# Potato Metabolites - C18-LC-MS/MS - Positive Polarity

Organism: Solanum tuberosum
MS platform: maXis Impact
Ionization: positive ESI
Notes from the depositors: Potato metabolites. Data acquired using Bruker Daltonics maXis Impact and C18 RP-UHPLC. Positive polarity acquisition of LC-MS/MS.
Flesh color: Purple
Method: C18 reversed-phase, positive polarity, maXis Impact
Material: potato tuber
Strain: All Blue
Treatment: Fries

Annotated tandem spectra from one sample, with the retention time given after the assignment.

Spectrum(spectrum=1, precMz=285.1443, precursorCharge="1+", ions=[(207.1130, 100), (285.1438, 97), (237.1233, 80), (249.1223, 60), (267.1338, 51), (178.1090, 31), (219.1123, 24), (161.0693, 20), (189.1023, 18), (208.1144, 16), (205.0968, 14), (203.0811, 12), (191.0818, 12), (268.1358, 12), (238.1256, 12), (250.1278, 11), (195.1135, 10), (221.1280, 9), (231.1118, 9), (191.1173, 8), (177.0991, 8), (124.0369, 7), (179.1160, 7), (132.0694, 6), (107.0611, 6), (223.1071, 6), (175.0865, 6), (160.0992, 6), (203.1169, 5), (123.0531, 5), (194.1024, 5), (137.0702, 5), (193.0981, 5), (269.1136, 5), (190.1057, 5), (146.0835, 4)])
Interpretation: Ion C13H21N2O5+, likely [M+H]+ of C13H20N2O5; structure open. Confidence 0.98. RT 26 s.
Peaks:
  285.1438 C13H21N2O5+ precursor
  269.1136 C12H17N2O5+ (loss of CH4)
  267.1338 C13H19N2O4+ (loss of H2O)
  249.1223 C13H17N2O3+ (loss of 2 H2O)
  237.1233 C12H17N2O3+ (loss of CH4O2)
  231.1118 C13H15N2O2+ (loss of 3 H2O)
  223.1071 C11H15N2O3+ (loss of C2H6O2)
  221.1280 C12H17N2O2+ (loss of CH2O2 + H2O)
  219.1123 C12H15N2O2+ (loss of CH6O3)
  207.1130 C11H15N2O2+ (loss of C2H6O3)
  205.0968 C11H13N2O2+ (loss of C2H8O3)
  203.1169 C12H15N2O+ (loss of CH6O4)
  203.0811 C11H11N2O2+ (loss of C2H10O3)
  195.1135 C10H15N2O2+ (loss of C3H6O3)
  194.1024 C7H16NO5+ (loss of C6H5N)
  193.0981 C10H13N2O2+ (loss of C3H8O3)
  191.1173 C11H15N2O+ (loss of C2H6O4)
  191.0818 C10H11N2O2+ (loss of C3H10O3)
  189.1023 C11H13N2O+ (loss of C2H8O4)
  175.0865 C10H11N2O+ (loss of C3H10O4)
  137.0702 C7H9N2O+ (loss of C6H12O4)
  107.0611 C6H7N2+ (loss of C7H14O5)

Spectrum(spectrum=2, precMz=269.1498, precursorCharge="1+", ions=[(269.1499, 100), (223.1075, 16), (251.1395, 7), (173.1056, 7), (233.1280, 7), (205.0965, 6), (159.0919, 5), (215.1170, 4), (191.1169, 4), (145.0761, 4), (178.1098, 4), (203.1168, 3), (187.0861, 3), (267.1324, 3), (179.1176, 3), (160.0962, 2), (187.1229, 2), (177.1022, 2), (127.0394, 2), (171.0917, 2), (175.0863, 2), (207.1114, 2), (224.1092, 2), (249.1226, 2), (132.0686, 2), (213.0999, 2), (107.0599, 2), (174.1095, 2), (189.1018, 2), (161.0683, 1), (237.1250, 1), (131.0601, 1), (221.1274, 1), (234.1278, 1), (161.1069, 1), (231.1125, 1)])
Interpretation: Ion C13H21N2O4+, likely [M+H]+ of C13H20N2O4; structure open. Confidence 0.88. RT 34 s.
Peaks:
  269.1499 C13H21N2O4+ precursor
  251.1395 C13H19N2O3+ (loss of H2O)
  237.1250 C12H17N2O3+ (loss of CH4O)
  233.1280 C13H17N2O2+ (loss of 2 H2O)
  223.1075 C11H15N2O3+ (loss of C2H6O)
  221.1274 C12H17N2O2+ (loss of CH4O2)
  215.1170 C13H15N2O+ (loss of 3 H2O)
  207.1114 C11H15N2O2+ (loss of C2H6O2)
  205.0965 C11H13N2O2+ (loss of C2H8O2)
  203.1168 C12H15N2O+ (loss of CH6O3)
  191.1169 C11H15N2O+ (loss of C2H6O3)
  189.1018 C11H13N2O+ (loss of C2H8O3)
  187.1229 C12H15N2+ (loss of CH6O4)
  187.0861 C11H11N2O+ (loss of C2H10O3)
  179.1176 C10H15N2O+ (loss of C3H6O3)
  177.1022 C10H13N2O+ (loss of C3H8O3)
  175.0863 C10H11N2O+ (loss of C3H10O3)
  171.0917 C11H11N2+ (loss of C2H10O4)
  161.1069 C10H13N2+ (loss of C3H8O4)
  160.0962 C7H14NO3+ (loss of C6H7NO)
  159.0919 C10H11N2+ (loss of C3H10O4)
  145.0761 C9H9N2+ (loss of C4H12O4)
  131.0601 C8H7N2+ (loss of C5H14O4)
  127.0394 C6H7O3+ (loss of C7H14N2O)
  107.0599 C6H7N2+ (loss of C7H14O4)

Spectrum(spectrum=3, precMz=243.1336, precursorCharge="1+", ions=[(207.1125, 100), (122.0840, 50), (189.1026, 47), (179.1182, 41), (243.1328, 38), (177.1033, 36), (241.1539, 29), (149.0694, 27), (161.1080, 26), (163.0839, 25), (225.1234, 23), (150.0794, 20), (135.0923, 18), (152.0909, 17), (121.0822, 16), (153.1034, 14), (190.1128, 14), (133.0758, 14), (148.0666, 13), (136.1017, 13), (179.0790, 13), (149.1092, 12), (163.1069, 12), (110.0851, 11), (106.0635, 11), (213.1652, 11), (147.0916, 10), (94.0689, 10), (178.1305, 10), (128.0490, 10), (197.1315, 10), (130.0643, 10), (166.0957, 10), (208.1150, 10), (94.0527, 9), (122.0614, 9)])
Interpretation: Best ion formula, uncertain: C11H19N2O4+. Confidence 0.88. RT 55 s.
Peaks:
  243.1328 C11H19N2O4+ precursor
  225.1234 C11H17N2O3+ (loss of H2O)
  207.1125 C11H15N2O2+ (loss of 2 H2O)
  189.1026 C11H13N2O+ (loss of 3 H2O)
  179.1182 C10H15N2O+ (loss of CH2O2 + H2O)
  177.1033 C10H13N2O+ (loss of CH6O3)
  163.1069 C6H15N2O3+ (loss of C5H4O)
  161.1080 C10H13N2+ (loss of CH6O4)
  153.1034 C8H13N2O+ (loss of C3H6O3)
  152.0909 C5H14NO4+ (loss of C6H5N)
  147.0916 C9H11N2+ (loss of C2H8O4)
  135.0923 C8H11N2+ (loss of C3H8O4)
  133.0758 C8H9N2+ (loss of C3H10O4)
  130.0643 C9H8N+ (loss of C2H11NO4)
  128.0490 C9H6N+ (loss of C2H13NO4)

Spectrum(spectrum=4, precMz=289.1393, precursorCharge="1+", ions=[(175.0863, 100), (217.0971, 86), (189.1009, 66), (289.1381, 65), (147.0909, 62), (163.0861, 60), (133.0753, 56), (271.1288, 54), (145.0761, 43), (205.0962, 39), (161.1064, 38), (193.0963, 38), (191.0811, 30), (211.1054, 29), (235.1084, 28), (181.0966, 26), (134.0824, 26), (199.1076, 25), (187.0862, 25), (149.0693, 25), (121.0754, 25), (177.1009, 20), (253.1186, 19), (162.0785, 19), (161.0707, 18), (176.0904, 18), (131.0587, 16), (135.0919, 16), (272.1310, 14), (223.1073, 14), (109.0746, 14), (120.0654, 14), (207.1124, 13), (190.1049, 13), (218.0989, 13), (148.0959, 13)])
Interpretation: Ion C12H21N2O6+, likely [M+H]+ of C12H20N2O6; structure open. Class: Diazines. Confidence 1.00. RT 48 s.
Peaks:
  289.1381 C12H21N2O6+ precursor
  271.1288 C12H19N2O5+ (loss of H2O)
  253.1186 C12H17N2O4+ (loss of 2 H2O)
  235.1084 C12H15N2O3+ (loss of 3 H2O)
  223.1073 C11H15N2O3+ (loss of CH6O3)
  217.0971 C12H13N2O2+ (loss of H8O4)
  207.1124 C11H15N2O2+ (loss of CH6O4)
  205.0962 C11H13N2O2+ (loss of CH8O4)
  199.1076 C9H15N2O3+ (loss of C3H6O3)
  193.0963 C10H13N2O2+ (loss of C2H8O4)
  191.0811 C10H11N2O2+ (loss of C2H10O4)
  189.1009 C11H13N2O+ (loss of CH8O5)
  187.0862 C11H11N2O+ (loss of CH10O5)
  181.0966 C9H13N2O2+ (loss of C3H8O4)
  177.1009 C10H13N2O+ (loss of C2H8O5)
  175.0863 C10H11N2O+ (loss of C2H10O5)
  163.0861 C9H11N2O+ (loss of C3H10O5)
  161.1064 C10H13N2+ (loss of C2H8O6)
  161.0707 C9H9N2O+ (loss of C3H12O5)
  147.0909 C9H11N2+ (loss of C3H10O6)
  145.0761 C9H9N2+ (loss of C3H12O6)
  135.0919 C8H11N2+ (loss of C4H10O6)
  133.0753 C8H9N2+ (loss of C4H12O6)
  121.0754 C7H9N2+ (loss of C5H12O6)
  120.0654 C4H10NO3+ (loss of C8H11NO3)
  109.0746 C6H9N2+ (loss of C6H12O6)
Ranked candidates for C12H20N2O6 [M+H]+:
  4-[6-(2,3,4-trihydroxybutyl)pyrazin-2-yl]butane-1,2,3-triol, OCC(O)C(O)Cc1cncc(CC(O)C(O)CO)n1 9%
  4-[5-(2,3,4-trihydroxybutyl)pyrazin-2-yl]butane-1,2,3-triol, OCC(O)C(O)Cc1cnc(CC(O)C(O)CO)cn1 (in silico) 6%
  other 85%

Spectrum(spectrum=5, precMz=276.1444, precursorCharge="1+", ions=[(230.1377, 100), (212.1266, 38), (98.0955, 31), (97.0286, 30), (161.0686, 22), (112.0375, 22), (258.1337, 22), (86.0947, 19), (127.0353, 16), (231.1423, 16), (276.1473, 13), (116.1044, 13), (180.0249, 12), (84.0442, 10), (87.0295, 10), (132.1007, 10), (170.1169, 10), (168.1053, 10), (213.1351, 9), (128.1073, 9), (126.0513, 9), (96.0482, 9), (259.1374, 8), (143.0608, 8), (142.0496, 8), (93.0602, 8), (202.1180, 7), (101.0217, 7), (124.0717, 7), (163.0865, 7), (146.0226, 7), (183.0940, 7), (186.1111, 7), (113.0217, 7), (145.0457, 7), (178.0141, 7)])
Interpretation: Composition C12H22NO6+; not identified further. Confidence 1.00. RT 40 s.
Peaks:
  258.1337 C12H20NO5+ (loss of H2O)
  230.1377 C11H20NO4+ (loss of CH2O2)
  212.1266 C11H18NO3+ (loss of CH2O2 + H2O)
  186.1111 C9H16NO3+ (loss of C3H6O3)
  170.1169 C9H16NO2+ (loss of C3H6O4)
  142.0496 C6H8NO3+ (loss of C6H14O3)
  132.1007 C6H14NO2+ (loss of C6H8O4)
  128.1073 C7H14NO+ (loss of C5H8O5)
  98.0955 C6H12N+ (loss of C6H10O6)
  97.0286 C5H5O2+ (loss of C7H17NO4)
  84.0442 C4H6NO+ (loss of C8H16O5)
Ranked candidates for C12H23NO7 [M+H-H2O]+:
  CC(C)CC(NCC(=O)C(O)C(O)C(O)CO)C(=O)O 17%
  CC(C)CC(NC(C=O)C(O)C(O)C(O)CO)C(=O)O 16%
  other 67%

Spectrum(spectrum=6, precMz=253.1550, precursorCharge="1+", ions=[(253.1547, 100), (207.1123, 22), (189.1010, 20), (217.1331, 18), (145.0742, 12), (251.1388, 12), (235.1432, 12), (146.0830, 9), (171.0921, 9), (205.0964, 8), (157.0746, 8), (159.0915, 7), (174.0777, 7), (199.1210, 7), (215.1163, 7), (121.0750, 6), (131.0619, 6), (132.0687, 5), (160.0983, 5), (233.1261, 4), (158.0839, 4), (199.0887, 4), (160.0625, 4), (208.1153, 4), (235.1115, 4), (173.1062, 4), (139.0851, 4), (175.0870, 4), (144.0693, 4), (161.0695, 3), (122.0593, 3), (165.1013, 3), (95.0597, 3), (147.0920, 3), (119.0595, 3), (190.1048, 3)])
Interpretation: Ion C13H21N2O3+, likely [M+H]+ of C13H20N2O3; structure open. Confidence 0.76. RT 79 s.
Peaks:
  253.1547 C13H21N2O3+ precursor
  235.1432 C13H19N2O2+ (loss of H2O)
  217.1331 C13H17N2O+ (loss of 2 H2O)
  207.1123 C11H15N2O2+ (loss of C2H6O)
  205.0964 C11H13N2O2+ (loss of C2H8O)
  189.1010 C11H13N2O+ (loss of C2H8O2)
  175.0870 C10H11N2O+ (loss of C3H10O2)
  173.1062 C11H13N2+ (loss of C2H8O3)
  171.0921 C11H11N2+ (loss of C2H10O3)
  165.1013 C9H13N2O+ (loss of C4H8O2)
  159.0915 C10H11N2+ (loss of C3H10O3)
  157.0746 C10H9N2+ (loss of C3H12O3)
  147.0920 C9H11N2+ (loss of C4H10O3)
  139.0851 C7H11N2O+ (loss of C6H10O2)
  122.0593 C7H8NO+ (loss of C6H13NO2)
  121.0750 C7H9N2+ (loss of C6H12O3)
  119.0595 C7H7N2+ (loss of C6H14O3)
  95.0597 C5H7N2+ (loss of C8H14O3)

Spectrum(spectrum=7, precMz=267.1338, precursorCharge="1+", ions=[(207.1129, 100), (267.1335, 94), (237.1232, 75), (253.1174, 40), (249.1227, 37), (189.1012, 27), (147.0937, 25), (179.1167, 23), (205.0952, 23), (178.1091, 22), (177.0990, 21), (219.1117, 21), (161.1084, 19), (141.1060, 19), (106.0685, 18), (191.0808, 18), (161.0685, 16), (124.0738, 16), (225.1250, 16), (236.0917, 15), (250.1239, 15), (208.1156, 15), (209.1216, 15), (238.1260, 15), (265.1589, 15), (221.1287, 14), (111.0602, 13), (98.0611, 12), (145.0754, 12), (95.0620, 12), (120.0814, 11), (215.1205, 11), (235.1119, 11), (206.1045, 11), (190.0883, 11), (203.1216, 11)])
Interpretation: Ion C13H19N2O4+, likely [M+H]+ of C13H18N2O4; structure open. Confidence 0.70. RT 53 s.
Peaks:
  267.1335 C13H19N2O4+ precursor
  253.1174 C12H17N2O4+ (loss of CH2)
  249.1227 C13H17N2O3+ (loss of H2O)
  237.1232 C12H17N2O3+ (loss of CH2O)
  236.0917 C12H14NO4+ (loss of CH5N)
  225.1250 C11H17N2O3+ (loss of C2H2O)
  221.1287 C12H17N2O2+ (loss of CH2O2)
  219.1117 C12H15N2O2+ (loss of CH4O2)
  207.1129 C11H15N2O2+ (loss of C2H4O2)
  191.0808 C10H11N2O2+ (loss of C3H8O2)
  189.1012 C11H13N2O+ (loss of C2H6O3)
  179.1167 C10H15N2O+ (loss of C3H4O3)
  161.1084 C10H13N2+ (loss of C3H6O4)
  145.0754 C9H9N2+ (loss of C4H10O4)
  120.0814 C8H10N+ (loss of C5H9NO4)
  98.0611 C5H8NO+ (loss of C8H11NO3)
